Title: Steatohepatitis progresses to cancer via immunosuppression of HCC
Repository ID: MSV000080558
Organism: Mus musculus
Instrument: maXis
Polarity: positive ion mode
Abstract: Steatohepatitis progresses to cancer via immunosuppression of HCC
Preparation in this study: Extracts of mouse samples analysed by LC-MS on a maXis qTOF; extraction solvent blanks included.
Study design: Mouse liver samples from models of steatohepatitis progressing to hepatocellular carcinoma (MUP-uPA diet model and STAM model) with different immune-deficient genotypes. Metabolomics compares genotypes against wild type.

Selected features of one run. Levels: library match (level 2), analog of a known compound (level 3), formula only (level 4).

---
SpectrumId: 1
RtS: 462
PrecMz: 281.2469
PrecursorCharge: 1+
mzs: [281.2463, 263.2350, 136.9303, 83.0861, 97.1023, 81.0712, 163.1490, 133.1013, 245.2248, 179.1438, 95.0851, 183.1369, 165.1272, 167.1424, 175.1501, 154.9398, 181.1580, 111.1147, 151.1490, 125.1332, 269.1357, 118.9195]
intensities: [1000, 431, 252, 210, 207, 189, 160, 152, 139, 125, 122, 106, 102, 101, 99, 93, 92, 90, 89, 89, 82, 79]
The ion is C18H33O2+. Likely class: Fatty Acyls.
Fragment ions: 83.0861 C6H11+; 95.0851 C7H11+; 125.1332 C9H17+; 133.1013 C10H13+; 151.1490 C11H19+; 163.1490 C12H19+; 165.1272 C11H17O+; 167.1424 C11H19O+; 179.1438 C12H19O+; 181.1580 C12H21O+; 183.1369 C11H19O2+ (loss of C7H14); 245.2248 C18H29+ (loss of 2 H2O); 263.2350 C18H31O+ (loss of H2O); 281.2463 precursor

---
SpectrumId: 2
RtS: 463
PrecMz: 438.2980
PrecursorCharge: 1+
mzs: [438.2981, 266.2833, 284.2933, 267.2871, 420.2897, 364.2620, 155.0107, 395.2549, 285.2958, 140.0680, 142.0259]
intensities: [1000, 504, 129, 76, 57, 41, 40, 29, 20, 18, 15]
C21H44NO6P, [M+H]+: LPE O-16:1 or an isomer (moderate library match). The chain is known only by its carbons and double bonds. (ether lysophosphatidylethanolamine).
Fragment ions: 142.0259 C2H9NO4P+; 155.0107 C3H8O5P+; 266.2833 C18H36N+; 284.2933 C18H38NO+; 364.2620 C18H39NO4P+ (loss of C3H6O2); 438.2981 precursor

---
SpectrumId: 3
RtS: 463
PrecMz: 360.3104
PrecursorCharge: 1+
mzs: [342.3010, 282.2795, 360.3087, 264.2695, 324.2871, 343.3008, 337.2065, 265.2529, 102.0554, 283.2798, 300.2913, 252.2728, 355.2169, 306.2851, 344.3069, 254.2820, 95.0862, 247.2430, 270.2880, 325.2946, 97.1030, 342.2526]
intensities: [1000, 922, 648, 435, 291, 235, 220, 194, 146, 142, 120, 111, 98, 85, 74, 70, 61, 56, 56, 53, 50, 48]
Likely formula C20H41NO4 ([M+H]+, ion C20H42NO4+).
Fragment ions: 95.0862 C7H11+; 102.0554 C4H8NO2+; 247.2430 C18H31+; 264.2695 C18H34N+ (loss of C2H8O4); 265.2529 C18H33O+ (loss of C2H9NO3); 282.2795 C18H36NO+ (loss of C2H6O3); 300.2913 C18H38NO2+ (loss of C2H4O2); 324.2871 C20H38NO2+ (loss of 2 H2O); 342.3010 C20H40NO3+ (loss of H2O); 360.3087 precursor

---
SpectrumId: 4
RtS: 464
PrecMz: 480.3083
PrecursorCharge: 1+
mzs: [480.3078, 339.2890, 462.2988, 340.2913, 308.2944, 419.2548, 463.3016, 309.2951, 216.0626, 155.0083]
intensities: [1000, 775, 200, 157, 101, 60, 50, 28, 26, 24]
LPE 18:1, C23H46NO7P, [M+H]+; lysophosphatidylethanolamine by its class-specific fragments.
Fragment ions: 308.2944 C20H38NO+; 339.2890 C21H39O3+; 419.2548 C21H40O6P+ (loss of C2H7NO); 462.2988 C23H45NO6P+ (loss of H2O); 480.3078 precursor

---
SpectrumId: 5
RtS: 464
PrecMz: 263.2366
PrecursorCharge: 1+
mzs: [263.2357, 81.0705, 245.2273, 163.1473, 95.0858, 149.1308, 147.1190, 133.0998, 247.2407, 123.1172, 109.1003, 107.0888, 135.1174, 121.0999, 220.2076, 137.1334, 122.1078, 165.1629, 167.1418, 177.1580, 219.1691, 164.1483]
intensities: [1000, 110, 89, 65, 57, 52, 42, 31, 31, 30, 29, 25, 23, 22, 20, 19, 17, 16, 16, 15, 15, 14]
The ion is C18H31O+.
Fragment ions: 81.0705 C6H9+; 95.0858 C7H11+; 109.1003 C8H13+; 121.0999 C9H13+; 123.1172 C9H15+; 135.1174 C10H15+; 163.1473 C12H19+; 165.1629 C12H21+ (loss of C6H10O); 167.1418 C11H19O+ (loss of C7H12); 245.2273 C18H29+ (loss of H2O); 263.2357 precursor
